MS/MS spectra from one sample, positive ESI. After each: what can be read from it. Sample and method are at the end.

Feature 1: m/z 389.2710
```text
peak 353.251 / 100 <C24H33O2+ (loss of 2 H2O)>
peak 243.140 / 86 <C16H19O2+>
peak 335.240 / 64 <C24H31O+ (loss of 3 H2O)>
peak 197.135 / 51 <C15H17+>
peak 307.246 / 50 <C23H31+ (loss of CH6O4)>
peak 145.103 / 42 <C11H13+>
peak 199.151 / 38 <C15H19+>
peak 147.119 / 32 <C11H15+>
peak 354.256 / 29
peak 159.119 / 29 <C12H15+>
peak 133.103 / 28 <C10H13+>
peak 157.103 / 28 <C12H13+>
peak 185.135 / 26 <C14H17+>
peak 211.150 / 25 <C16H19+>
peak 171.119 / 24 <C13H15+>
peak 213.165 / 24 <C16H21+>
peak 227.144 / 23 <C16H19O+>
peak 245.155 / 22 <C16H21O2+>
peak 317.230 / 22 <C24H29+ (loss of H8O4)>
peak 371.260 / 21 <C24H35O3+ (loss of H2O)>
peak 209.135 / 20 <C16H17+>
peak 143.087 / 19 <C11H11+>
peak 244.142 / 18
peak 183.117 / 18 <C14H15+>
peak 105.071 / 17 <C8H9+>
peak 225.165 / 16 <C17H21+>
peak 131.086 / 15 <C10H11+>
peak 336.242 / 15
peak 119.088 / 15 <C9H11+>
peak 214.181 / 15
peak 125.097 / 14 <C8H13O+>
peak 387.210 / 14
peak 107.086 / 14 <C8H11+>
peak 93.071 / 14 <C7H9+>
peak 135.118 / 13 <C10H15+>
peak 295.208 / 13 <C21H27O+ (loss of C3H10O3)>
```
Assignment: Composition C24H37O4+; not identified further. Class: Steroids and steroid derivatives. It comes off at 4.9 min.

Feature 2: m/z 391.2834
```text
peak 355.262 / 100 <C24H35O2+ (loss of 2 H2O)>
peak 309.259 / 57 <C23H33+ (loss of CH6O4)>
peak 215.180 / 48 <C16H23+>
peak 147.118 / 47 <C11H15+>
peak 327.268 / 44 <C23H35O+ (loss of CH2O2 + H2O)>
peak 337.254 / 42 <C24H33O+ (loss of 3 H2O)>
peak 145.101 / 33 <C11H13+>
peak 161.133 / 33 <C12H17+>
peak 201.164 / 32 <C15H21+>
peak 159.118 / 29 <C12H15+>
peak 213.164 / 27 <C16H21+>
peak 199.148 / 26 <C15H19+>
peak 219.054 / 26
peak 237.067 / 25
peak 107.085 / 23 <C8H11+>
peak 373.272 / 23 <C24H37O3+ (loss of H2O)>
peak 173.132 / 23 <C13H17+>
peak 135.117 / 22 <C10H15+>
peak 121.103 / 21 <C9H13+>
peak 119.087 / 21 <C9H11+>
peak 356.268 / 21
peak 328.271 / 19
peak 149.132 / 19 <C11H17+>
peak 187.148 / 19 <C14H19+>
peak 389.202 / 18
peak 389.227 / 18
peak 105.069 / 17 <C8H9+>
peak 133.101 / 16 <C10H13+>
peak 109.102 / 16 <C8H13+>
peak 319.240 / 15
peak 245.156 / 15 <C16H21O2+>
peak 157.101 / 14 <C12H13+>
peak 259.169 / 14 <C17H23O2+>
peak 201.040 / 13
peak 131.085 / 13 <C10H11+>
peak 143.086 / 12
```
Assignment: Level 2: 12-Ketolithocholic acid | C24H38O4 | [M+H]+ | CC(CCC(=O)O)C1CCC2C3CCC4CC(O)CCC4(C)C3CC(=O)C12C. Compound class: Lipids and lipid-like molecules > Steroids and steroid derivatives. It comes off at 5.4 min.

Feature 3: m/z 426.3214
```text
peak 355.263 / 100 <C24H35O2+ (loss of H9NO3)>
peak 356.267 / 27
peak 373.274 / 10 <C24H37O3+ (loss of 2 H2O + NH3)>
peak 213.164 / 7 <C16H21+>
peak 245.154 / 7
peak 337.253 / 5 <C24H33O+ (loss of H11NO4)>
peak 159.117 / 5 <C12H15+>
peak 199.149 / 5 <C15H19+>
peak 145.102 / 4 <C11H13+>
peak 227.180 / 4 <C17H23+>
peak 147.117 / 3 <C11H15+>
peak 357.271 / 3
peak 254.203 / 3
peak 247.169 / 3
peak 161.133 / 3 <C12H17+>
peak 261.186 / 3
peak 273.184 / 3
peak 227.144 / 3 <C16H19O+>
peak 374.279 / 3
peak 319.242 / 3
peak 133.102 / 2 <C10H13+>
peak 185.133 / 2 <C14H17+>
peak 241.197 / 2
peak 255.210 / 2
peak 259.170 / 2
peak 215.180 / 2
peak 131.086 / 2 <C10H11+>
peak 119.086 / 2 <C9H11+>
peak 107.086 / 2 <C8H11+>
peak 173.134 / 2 <C13H17+>
peak 175.148 / 2
peak 313.216 / 2
peak 187.148 / 2
peak 211.148 / 2
peak 338.256 / 2
peak 105.071 / 2 <C8H9+>
```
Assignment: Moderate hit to cholic acid, CC(CCC(=O)O)C1CCC2C3C(O)CC4CC(O)CCC4(C)C3CC(O)C12C; C24H40O5 as [M+NH4]+. The formula is firmer than the structure. Class: Lipids and lipid-like molecules > Steroids and steroid derivatives. It comes off at 5.2 min.

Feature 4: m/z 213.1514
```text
peak 105.036 / 100 <C7H5O+>
peak 149.062 / 38
peak 95.051 / 18 <C6H7O+>
peak 77.040 / 10 <C6H5+>
peak 106.039 / 9
peak 150.068 / 8
peak 91.055 / 8 <C7H7+>
peak 81.073 / 6
peak 93.070 / 6 <C7H9+>
peak 189.044 / 6
peak 131.086 / 6 <C10H11+ (loss of C2H10O3)>
peak 203.059 / 5
peak 79.055 / 5 <C6H7+>
peak 107.086 / 4 <C8H11+>
peak 98.988 / 4
peak 105.071 / 4 <C8H9+>
peak 128.988 / 4
peak 187.030 / 4
peak 179.027 / 4
peak 181.055 / 4
peak 151.069 / 4
peak 199.067 / 4
peak 84.963 / 4
peak 102.971 / 4
peak 141.024 / 3
peak 100.077 / 3
peak 193.045 / 3
peak 165.087 / 3
peak 95.086 / 3
peak 83.090 / 3
```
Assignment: Composition C12H21O3+; not identified further. It comes off at 4.7 min.

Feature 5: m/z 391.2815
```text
peak 309.256 / 100
peak 145.101 / 61 <C11H13+>
peak 355.261 / 59
peak 337.250 / 26
peak 310.259 / 26
peak 149.132 / 25 <C11H17+>
peak 199.148 / 24 <C15H19+>
peak 215.179 / 23 <C16H23+>
peak 201.163 / 18 <C15H21+>
peak 147.117 / 17 <C11H15+>
peak 159.116 / 17 <C12H15+>
peak 213.163 / 16 <C16H21+>
peak 356.263 / 15
peak 161.132 / 13 <C12H17+>
peak 245.152 / 11
peak 133.100 / 11 <C10H13+>
peak 119.085 / 11 <C9H11+>
peak 319.241 / 10 <C24H31+ (loss of H8O4)>
peak 107.085 / 10 <C8H11+>
peak 227.178 / 10 <C17H23+>
peak 109.101 / 8 <C8H13+>
peak 121.101 / 8 <C9H13+>
peak 227.142 / 8
peak 173.131 / 8
peak 135.116 / 8 <C10H15+>
peak 131.085 / 8 <C10H11+>
peak 185.132 / 8 <C14H17+>
peak 187.148 / 8 <C14H19+>
peak 338.254 / 8
peak 373.274 / 7 <C24H37O3+ (loss of H2O)>
peak 146.105 / 7
peak 105.069 / 7 <C8H9+>
peak 327.267 / 6 <C23H35O+ (loss of CH2O2 + H2O)>
peak 157.101 / 6 <C12H13+>
peak 259.168 / 6
peak 171.115 / 5
```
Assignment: 12-Ketolithocholic acid, C24H38O4, [M+H]+, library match (level 2). SMILES CC(CCC(=O)O)C1CCC2C3CCC4CC(O)CCC4(C)C3CC(=O)C12C. (Lipids and lipid-like molecules > Steroids and steroid derivatives). It comes off at 5.6 min.

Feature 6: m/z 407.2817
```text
peak 353.250 / 100 <C24H33O2+ (loss of 3 H2O)>
peak 243.140 / 71
peak 307.244 / 57 <C23H31+>
peak 213.166 / 40 <C16H21+>
peak 335.239 / 34 <C24H31O+ (loss of H8O4)>
peak 354.254 / 26
peak 197.135 / 24 <C15H17+>
peak 371.260 / 21 <C24H35O3+ (loss of 2 H2O)>
peak 145.103 / 19 <C11H13+>
peak 199.150 / 19 <C15H19+>
peak 147.118 / 18 <C11H15+>
peak 159.119 / 18 <C12H15+>
peak 308.248 / 14
peak 245.156 / 14 <C16H21O2+>
peak 244.144 / 14
peak 157.103 / 13 <C12H13+>
peak 369.246 / 13
peak 225.166 / 13
peak 227.146 / 12
peak 211.150 / 12 <C16H19+>
peak 171.119 / 11 <C13H15+>
peak 231.177 / 11 <C16H23O+>
peak 271.172 / 11
peak 285.187 / 10
peak 185.134 / 10 <C14H17+>
peak 325.255 / 10 <C23H33O+ (loss of CH6O4)>
peak 161.134 / 9 <C12H17+>
peak 163.114 / 9 <C11H15O+>
peak 336.243 / 9
peak 209.130 / 8
peak 351.236 / 8
peak 107.086 / 8 <C8H11+>
peak 131.086 / 8 <C10H11+>
peak 143.087 / 8 <C11H11+>
peak 119.087 / 8 <C9H11+>
peak 105.071 / 7 <C8H9+>
```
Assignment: C24H38O5, seen as [M+H]+. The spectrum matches 3-alpha-7-beta-12-keto, CC(CCC(=O)O)C1CCC2C3C(O)CC4CC(O)CCC4(C)C3CC(=O)C12C (MSI level 2). Compound class: Lipids and lipid-like molecules / Steroids and steroid derivatives. It comes off at 4.9 min.

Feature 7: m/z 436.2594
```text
peak 245.142 / 100 <C12H21O5+>
peak 231.127 / 96
peak 227.131 / 90 <C12H19O4+>
peak 213.116 / 80
peak 157.089 / 55 <C8H13O3+>
peak 189.115 / 45 <C9H17O4+>
peak 125.098 / 42 <C8H13O+>
peak 401.224 / 37 <C20H33O8+ (loss of H2O + NH3)>
peak 175.099 / 34 <C8H15O4+>
peak 383.211 / 30 <C20H31O7+ (loss of 2 H2O + NH3)>
peak 171.104 / 28 <C9H15O3+>
peak 319.157 / 28 <C18H23O5+>
peak 111.083 / 22 <C7H11O+>
peak 144.046 / 21
peak 228.134 / 19
peak 433.260 / 18
peak 97.102 / 15 <C7H13+>
peak 433.224 / 15
peak 434.267 / 15
peak 83.087 / 14 <C6H11+>
peak 246.146 / 14
peak 335.190 / 13 <C19H27O5+>
peak 214.119 / 12
peak 139.079 / 12
peak 417.267 / 12
peak 434.232 / 10
peak 232.130 / 10
peak 153.095 / 10
peak 417.233 / 9
peak 251.129 / 9
peak 107.087 / 8 <C8H11+>
peak 320.163 / 8
peak 112.085 / 8
peak 377.201 / 8
peak 207.117 / 8 <C16H15+>
peak 135.083 / 8 <C9H11O+>
```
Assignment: Composition C20H38NO9+; not identified further. Class: Glycerolipids. It comes off at 4.6 min.

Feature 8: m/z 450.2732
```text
peak 245.141 / 100 <C12H21O5+>
peak 227.131 / 85 <C12H19O4+>
peak 125.098 / 42 <C8H13O+>
peak 189.115 / 42 <C9H17O4+>
peak 171.104 / 34 <C9H15O3+>
peak 415.236 / 19 <C21H35O8+ (loss of H2O + NH3)>
peak 397.225 / 16 <C21H33O7+ (loss of 2 H2O + NH3)>
peak 97.102 / 15 <C7H13+>
peak 246.145 / 15
peak 228.134 / 11
peak 153.093 / 7 <C9H13O2+>
peak 107.087 / 6 <C8H11+>
peak 398.228 / 5
peak 83.086 / 5 <C6H11+>
peak 416.240 / 5
peak 172.107 / 4
peak 126.101 / 4
peak 190.119 / 4
peak 143.109 / 4
peak 135.083 / 3
peak 447.244 / 3
peak 267.124 / 3
peak 233.082 / 3
peak 211.097 / 3
peak 448.304 / 2
peak 109.103 / 2
peak 448.245 / 2
peak 245.073 / 2
peak 191.110 / 2
peak 263.081 / 2
peak 98.105 / 2
peak 433.261 / 2
peak 247.149 / 2
peak 249.113 / 2
peak 301.099 / 2
peak 139.050 / 2
```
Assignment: Ion formula probably C21H40NO9+. It comes off at 4.8 min.

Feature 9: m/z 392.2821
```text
peak 392.282 / 100 <precursor>
peak 374.270 / 68 <C23H36NO3+ (loss of H2O)>
peak 375.273 / 18
peak 346.276 / 8 <C22H36NO2+ (loss of CH2O2)>
peak 376.287 / 6
peak 390.284 / 6
peak 107.088 / 5
peak 356.263 / 4 <C23H34NO2+ (loss of 2 H2O)>
peak 133.102 / 4 <C10H13+>
peak 372.264 / 4
peak 159.116 / 4
peak 250.182 / 4 <C15H24NO2+>
peak 377.314 / 4
peak 357.266 / 3
peak 147.116 / 3
peak 355.268 / 3
peak 389.277 / 3
peak 390.233 / 3
peak 109.102 / 3 <C8H13+>
peak 111.081 / 3 <C7H11O+>
peak 125.095 / 3 <C8H13O+>
peak 121.101 / 3 <C9H13+>
peak 83.086 / 3
peak 347.280 / 3
peak 131.087 / 2
peak 95.084 / 2
peak 206.194 / 2
peak 377.286 / 2
peak 163.076 / 2
peak 348.287 / 2
peak 373.285 / 2
peak 195.140 / 2
peak 201.165 / 2
peak 175.152 / 2
peak 390.199 / 2
peak 192.141 / 2
```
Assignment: Composition C23H38NO4+; not identified further. It comes off at 5.0 min.

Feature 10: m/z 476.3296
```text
peak 476.331 / 100 <precursor>
peak 180.106 / 78
peak 272.191 / 40
peak 128.146 / 38 <C8H18N+>
peak 170.157 / 38
peak 302.166 / 37
peak 158.120 / 33
peak 200.131 / 30
peak 233.083 / 24
peak 458.321 / 22
peak 142.163 / 18
peak 290.203 / 17
peak 474.313 / 17
peak 267.163 / 15
peak 186.154 / 14
peak 172.138 / 14
peak 473.261 / 12
peak 265.149 / 12
peak 320.179 / 11
peak 459.326 / 11
peak 440.307 / 11
peak 474.263 / 10
peak 245.144 / 10
peak 127.042 / 10
peak 461.078 / 9
peak 304.215 / 9
peak 181.164 / 9
peak 140.109 / 9
peak 227.131 / 9
peak 181.106 / 8
peak 456.286 / 8
peak 151.116 / 7
peak 286.206 / 7
peak 303.171 / 7
peak 126.095 / 7
peak 144.069 / 7
```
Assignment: Best formula C28H46NO3P as [M+H]+; not identified further. It comes off at 4.3 min.

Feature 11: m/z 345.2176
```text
peak 285.196 / 100 <C18H25N2O+ (loss of C2H4O2)>
peak 345.216 / 52 <precursor>
peak 284.201 / 41 <C19H26NO+ (loss of CH3NO2)>
peak 146.061 / 34 <C9H8NO+>
peak 219.077 / 34 <C11H11N2O3+>
peak 105.034 / 26 <C7H5O+>
peak 163.076 / 20 <C10H11O2+>
peak 147.057 / 19 <C8H7N2O+>
peak 184.076 / 17 <C12H10NO+>
peak 206.069 / 17
peak 216.066 / 12 <C12H10NO3+>
peak 187.086 / 11 <C11H11N2O+>
peak 161.071 / 10 <C9H9N2O+>
peak 162.057 / 10 <C9H8NO2+>
peak 286.202 / 10
peak 205.061 / 10 <C10H9N2O3+>
peak 185.080 / 8
peak 207.074 / 7
peak 170.060 / 6 <C11H8NO+>
peak 201.102 / 6 <C12H13N2O+>
peak 256.263 / 6
peak 123.082 / 6 <C8H11O+>
peak 172.039 / 5 <C10H6NO2+>
peak 328.192 / 5 <C20H26NO3+ (loss of NH3)>
peak 123.056 / 5 <C6H7N2O+>
peak 180.102 / 5 <C10H14NO2+>
peak 160.064 / 5
peak 299.214 / 5 <C19H27N2O+ (loss of CH2O2)>
peak 186.084 / 4
peak 201.068 / 4 <C11H9N2O2+>
peak 119.084 / 4 <C4H11N2O2+>
peak 200.094 / 4
peak 327.208 / 4 <C20H27N2O2+ (loss of H2O)>
peak 93.071 / 4
peak 183.066 / 4
peak 171.067 / 3
```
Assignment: C20H29N2O3+; most likely C20H28N2O3 as [M+H]+. No structure assigned. It comes off at 5.3 min.

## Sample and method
Organism: Homo sapiens
Acquired on: impact
Method: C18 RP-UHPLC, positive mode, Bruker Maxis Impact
Material: Urine
Study: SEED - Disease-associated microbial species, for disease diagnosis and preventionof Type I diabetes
